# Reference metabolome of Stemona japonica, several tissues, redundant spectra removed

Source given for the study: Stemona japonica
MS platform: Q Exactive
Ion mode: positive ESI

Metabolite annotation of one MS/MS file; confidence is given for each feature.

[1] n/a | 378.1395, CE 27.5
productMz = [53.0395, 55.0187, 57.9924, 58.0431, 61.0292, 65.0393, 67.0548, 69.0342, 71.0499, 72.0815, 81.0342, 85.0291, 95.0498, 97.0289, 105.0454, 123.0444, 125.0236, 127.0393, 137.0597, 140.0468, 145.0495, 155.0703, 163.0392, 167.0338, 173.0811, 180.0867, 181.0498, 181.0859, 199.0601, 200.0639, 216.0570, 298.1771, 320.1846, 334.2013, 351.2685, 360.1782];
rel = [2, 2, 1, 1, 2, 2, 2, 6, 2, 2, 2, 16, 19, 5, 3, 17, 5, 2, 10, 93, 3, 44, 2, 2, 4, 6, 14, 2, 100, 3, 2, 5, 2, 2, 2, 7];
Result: [M+NH4]+ of C15H20O10: Glucosyringic acid, COc1cc(C(=O)O)cc(OC)c1OC1OC(CO)C(O)C(O)C1O, or an isomer much like it. Class: Tannins.
Structure candidates for C15H20O10 [M+NH4]+, most likely first: Glucosyringic acid, COc1cc(C(=O)O)cc(OC)c1OC1OC(CO)C(O)C(O)C1O 39% | Benzoic acid + 1O, 2MeO, O-Hex, COc1cc(C(=O)OC2OC(CO)C(O)C(O)C2O)cc(OC)c1O 12% | none of these 49%

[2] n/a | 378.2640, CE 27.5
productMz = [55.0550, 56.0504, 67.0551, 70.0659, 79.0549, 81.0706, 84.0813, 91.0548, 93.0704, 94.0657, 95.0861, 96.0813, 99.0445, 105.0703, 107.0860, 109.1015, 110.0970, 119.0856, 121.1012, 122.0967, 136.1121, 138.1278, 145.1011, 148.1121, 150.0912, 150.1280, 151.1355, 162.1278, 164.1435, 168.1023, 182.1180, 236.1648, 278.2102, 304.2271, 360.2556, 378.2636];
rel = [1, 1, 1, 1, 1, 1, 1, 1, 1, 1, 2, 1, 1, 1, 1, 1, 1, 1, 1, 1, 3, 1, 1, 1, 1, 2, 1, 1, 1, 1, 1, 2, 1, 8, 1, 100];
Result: Ion formula C22H36NO4+; adduct and structure open.

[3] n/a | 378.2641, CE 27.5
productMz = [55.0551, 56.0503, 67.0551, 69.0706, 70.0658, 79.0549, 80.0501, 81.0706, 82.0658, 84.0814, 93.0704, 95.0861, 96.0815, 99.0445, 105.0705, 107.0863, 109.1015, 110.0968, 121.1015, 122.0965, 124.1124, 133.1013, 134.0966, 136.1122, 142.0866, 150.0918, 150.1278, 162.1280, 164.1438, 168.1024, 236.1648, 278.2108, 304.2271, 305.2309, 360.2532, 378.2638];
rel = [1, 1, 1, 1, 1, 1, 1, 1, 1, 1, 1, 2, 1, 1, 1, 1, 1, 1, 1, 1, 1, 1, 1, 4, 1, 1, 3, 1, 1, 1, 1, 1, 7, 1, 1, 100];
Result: Ion formula C22H36NO4+; adduct and structure open.

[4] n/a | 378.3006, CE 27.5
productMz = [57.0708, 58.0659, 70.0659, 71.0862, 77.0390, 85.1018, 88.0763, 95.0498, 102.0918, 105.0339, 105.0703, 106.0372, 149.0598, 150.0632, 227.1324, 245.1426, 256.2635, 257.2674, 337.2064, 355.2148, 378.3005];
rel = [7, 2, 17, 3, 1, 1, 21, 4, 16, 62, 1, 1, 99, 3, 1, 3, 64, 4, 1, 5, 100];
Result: Ion formula C23H40NO3+; adduct and structure open.

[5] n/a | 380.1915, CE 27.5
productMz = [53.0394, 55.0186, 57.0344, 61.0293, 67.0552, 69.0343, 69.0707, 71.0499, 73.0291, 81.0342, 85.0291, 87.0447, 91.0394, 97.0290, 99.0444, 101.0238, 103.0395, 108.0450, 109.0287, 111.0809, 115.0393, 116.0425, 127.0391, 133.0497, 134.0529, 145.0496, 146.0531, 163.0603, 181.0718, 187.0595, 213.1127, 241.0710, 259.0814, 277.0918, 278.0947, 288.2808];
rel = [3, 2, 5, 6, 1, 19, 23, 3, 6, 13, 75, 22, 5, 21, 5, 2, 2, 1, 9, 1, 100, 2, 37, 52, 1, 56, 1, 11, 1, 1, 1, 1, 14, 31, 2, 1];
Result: C16H30NO9+; most likely C16H26O9 as [M+NH4]+. No structure assigned.

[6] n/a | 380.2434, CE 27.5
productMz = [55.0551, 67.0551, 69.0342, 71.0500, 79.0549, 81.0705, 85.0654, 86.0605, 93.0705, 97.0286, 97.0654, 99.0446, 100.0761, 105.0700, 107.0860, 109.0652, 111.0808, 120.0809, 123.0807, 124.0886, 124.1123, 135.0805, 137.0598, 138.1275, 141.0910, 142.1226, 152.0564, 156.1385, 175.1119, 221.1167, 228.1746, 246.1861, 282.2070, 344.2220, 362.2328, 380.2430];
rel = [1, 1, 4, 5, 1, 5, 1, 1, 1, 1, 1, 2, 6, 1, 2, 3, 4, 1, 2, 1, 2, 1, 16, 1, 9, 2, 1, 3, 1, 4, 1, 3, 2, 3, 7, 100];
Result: Ion formula C21H34NO5+; adduct and structure open.

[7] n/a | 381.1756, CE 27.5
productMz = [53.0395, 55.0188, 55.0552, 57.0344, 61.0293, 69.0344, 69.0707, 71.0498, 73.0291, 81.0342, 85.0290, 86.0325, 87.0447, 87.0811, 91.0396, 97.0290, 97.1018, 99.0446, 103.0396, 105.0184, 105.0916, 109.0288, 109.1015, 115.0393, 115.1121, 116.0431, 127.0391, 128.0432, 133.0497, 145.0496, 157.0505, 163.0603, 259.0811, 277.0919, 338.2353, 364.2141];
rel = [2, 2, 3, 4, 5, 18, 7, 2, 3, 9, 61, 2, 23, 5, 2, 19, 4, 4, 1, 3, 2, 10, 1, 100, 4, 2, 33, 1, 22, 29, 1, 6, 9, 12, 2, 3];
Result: C16H29O10+; most likely C16H28O10 as [M+H]+. No structure assigned.

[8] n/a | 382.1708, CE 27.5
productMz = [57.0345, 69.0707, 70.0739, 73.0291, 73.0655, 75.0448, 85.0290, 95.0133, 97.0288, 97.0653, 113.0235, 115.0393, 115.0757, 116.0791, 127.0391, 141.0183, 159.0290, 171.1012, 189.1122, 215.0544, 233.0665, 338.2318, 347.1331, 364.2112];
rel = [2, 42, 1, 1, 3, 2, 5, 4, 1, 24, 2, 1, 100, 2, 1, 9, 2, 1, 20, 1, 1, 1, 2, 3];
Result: C15H28NO10+; most likely C15H24O10 as [M+NH4]+. No structure assigned.

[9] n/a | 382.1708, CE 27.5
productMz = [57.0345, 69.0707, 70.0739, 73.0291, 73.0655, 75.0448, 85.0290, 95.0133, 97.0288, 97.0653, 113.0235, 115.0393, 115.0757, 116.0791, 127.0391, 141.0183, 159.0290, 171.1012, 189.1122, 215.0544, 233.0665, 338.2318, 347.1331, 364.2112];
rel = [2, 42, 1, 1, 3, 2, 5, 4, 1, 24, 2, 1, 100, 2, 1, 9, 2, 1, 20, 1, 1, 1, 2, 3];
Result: C15H28NO10+; most likely C15H24O10 as [M+NH4]+. No structure assigned.

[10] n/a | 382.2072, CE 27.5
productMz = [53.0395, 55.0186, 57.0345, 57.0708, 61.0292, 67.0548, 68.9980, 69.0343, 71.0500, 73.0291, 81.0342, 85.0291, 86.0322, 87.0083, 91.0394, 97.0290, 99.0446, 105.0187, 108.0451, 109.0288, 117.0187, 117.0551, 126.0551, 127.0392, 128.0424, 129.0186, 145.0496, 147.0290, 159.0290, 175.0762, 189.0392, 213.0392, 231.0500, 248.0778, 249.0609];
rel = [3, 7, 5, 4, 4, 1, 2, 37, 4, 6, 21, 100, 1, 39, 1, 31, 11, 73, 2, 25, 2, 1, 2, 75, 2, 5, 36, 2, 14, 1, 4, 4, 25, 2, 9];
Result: C16H32NO9+; most likely C16H28O9 as [M+NH4]+. No structure assigned.

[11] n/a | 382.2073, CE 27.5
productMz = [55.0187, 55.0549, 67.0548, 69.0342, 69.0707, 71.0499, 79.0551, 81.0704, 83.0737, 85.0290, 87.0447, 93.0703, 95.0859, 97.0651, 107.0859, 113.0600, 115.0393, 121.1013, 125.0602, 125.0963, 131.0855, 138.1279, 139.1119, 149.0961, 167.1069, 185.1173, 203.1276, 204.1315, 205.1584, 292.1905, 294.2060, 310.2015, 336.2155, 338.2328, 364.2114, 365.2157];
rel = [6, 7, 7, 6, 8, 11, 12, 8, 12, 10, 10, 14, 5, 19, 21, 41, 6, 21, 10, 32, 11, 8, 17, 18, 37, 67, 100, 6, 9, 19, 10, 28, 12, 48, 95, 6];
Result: C16H32NO9+; most likely C16H28O9 as [M+NH4]+. No structure assigned.

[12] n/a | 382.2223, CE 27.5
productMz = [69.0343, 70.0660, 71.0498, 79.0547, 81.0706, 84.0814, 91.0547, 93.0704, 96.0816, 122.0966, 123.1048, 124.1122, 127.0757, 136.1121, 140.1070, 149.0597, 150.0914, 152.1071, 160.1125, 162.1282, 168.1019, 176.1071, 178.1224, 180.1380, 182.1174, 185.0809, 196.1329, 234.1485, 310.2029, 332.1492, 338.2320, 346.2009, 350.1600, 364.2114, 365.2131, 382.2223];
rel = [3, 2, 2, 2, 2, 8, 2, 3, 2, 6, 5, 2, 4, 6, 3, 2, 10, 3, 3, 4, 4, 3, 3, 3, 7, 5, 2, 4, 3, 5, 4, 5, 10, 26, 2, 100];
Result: C20H32NO6+; most likely C20H31NO6 as [M+H]+. No structure assigned.

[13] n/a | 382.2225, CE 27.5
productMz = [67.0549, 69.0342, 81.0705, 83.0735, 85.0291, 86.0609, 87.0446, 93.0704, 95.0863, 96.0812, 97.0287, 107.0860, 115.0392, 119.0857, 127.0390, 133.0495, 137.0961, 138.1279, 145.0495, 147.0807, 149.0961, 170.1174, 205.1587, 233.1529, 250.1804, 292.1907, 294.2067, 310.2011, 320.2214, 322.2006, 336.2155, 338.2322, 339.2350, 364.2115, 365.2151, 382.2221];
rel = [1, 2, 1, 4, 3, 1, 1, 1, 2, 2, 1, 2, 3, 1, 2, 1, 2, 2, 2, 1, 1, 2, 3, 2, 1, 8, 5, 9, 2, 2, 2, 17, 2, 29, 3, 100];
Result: C20H32NO6+; most likely C20H31NO6 as [M+H]+. No structure assigned.

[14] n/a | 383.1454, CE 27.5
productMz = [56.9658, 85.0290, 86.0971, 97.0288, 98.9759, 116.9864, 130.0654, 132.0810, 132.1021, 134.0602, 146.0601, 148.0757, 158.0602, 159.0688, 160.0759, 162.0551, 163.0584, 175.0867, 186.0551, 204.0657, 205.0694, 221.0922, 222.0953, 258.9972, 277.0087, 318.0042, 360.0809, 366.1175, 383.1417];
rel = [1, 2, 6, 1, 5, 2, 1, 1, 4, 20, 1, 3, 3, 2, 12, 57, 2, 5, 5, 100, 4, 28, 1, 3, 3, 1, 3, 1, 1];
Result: C17H23N2O8+; most likely C17H22N2O8 as [M+H]+. No structure assigned.

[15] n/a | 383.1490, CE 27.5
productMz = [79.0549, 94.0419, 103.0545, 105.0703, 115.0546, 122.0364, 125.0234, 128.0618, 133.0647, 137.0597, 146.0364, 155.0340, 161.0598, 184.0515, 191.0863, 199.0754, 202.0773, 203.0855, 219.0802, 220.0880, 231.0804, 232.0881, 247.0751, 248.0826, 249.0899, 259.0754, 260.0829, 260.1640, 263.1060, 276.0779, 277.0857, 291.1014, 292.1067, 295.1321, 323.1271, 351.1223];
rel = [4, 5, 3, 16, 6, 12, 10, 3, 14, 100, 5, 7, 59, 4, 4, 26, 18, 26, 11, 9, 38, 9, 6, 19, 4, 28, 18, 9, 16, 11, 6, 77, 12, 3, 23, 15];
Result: Ion formula C22H23O6+; adduct and structure open.

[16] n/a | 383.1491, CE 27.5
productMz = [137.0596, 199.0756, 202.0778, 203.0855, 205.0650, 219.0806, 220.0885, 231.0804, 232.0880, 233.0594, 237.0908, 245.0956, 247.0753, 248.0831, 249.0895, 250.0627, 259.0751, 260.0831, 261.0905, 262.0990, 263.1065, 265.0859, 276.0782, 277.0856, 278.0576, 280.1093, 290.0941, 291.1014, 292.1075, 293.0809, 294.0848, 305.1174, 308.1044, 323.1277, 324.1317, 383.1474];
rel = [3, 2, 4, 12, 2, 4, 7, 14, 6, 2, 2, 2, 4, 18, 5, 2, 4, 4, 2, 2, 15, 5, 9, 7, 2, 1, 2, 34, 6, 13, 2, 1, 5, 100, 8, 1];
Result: Ion formula C22H23O6+; adduct and structure open.

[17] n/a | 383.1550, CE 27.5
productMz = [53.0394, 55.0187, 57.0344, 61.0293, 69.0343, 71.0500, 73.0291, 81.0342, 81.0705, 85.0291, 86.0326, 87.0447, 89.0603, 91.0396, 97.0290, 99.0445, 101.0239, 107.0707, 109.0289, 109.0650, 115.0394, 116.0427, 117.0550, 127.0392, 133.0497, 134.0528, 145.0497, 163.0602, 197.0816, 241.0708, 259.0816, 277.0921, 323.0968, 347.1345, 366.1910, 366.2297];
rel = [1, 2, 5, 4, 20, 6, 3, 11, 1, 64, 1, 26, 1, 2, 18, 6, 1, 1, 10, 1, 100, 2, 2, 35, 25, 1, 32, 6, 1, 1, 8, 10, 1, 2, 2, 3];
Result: C15H27O11+; most likely C15H26O11 as [M+H]+. No structure assigned.

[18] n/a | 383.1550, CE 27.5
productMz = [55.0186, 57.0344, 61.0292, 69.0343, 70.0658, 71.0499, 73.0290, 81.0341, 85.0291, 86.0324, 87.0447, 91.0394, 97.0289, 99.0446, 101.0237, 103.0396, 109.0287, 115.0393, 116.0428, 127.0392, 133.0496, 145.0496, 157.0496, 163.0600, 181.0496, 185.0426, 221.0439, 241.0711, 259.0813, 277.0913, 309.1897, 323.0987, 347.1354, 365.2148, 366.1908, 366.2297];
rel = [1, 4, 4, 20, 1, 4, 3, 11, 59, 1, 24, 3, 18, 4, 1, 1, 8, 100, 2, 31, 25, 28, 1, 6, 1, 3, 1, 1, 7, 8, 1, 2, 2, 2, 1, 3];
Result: C15H27O11+; most likely C15H26O11 as [M+H]+. No structure assigned.
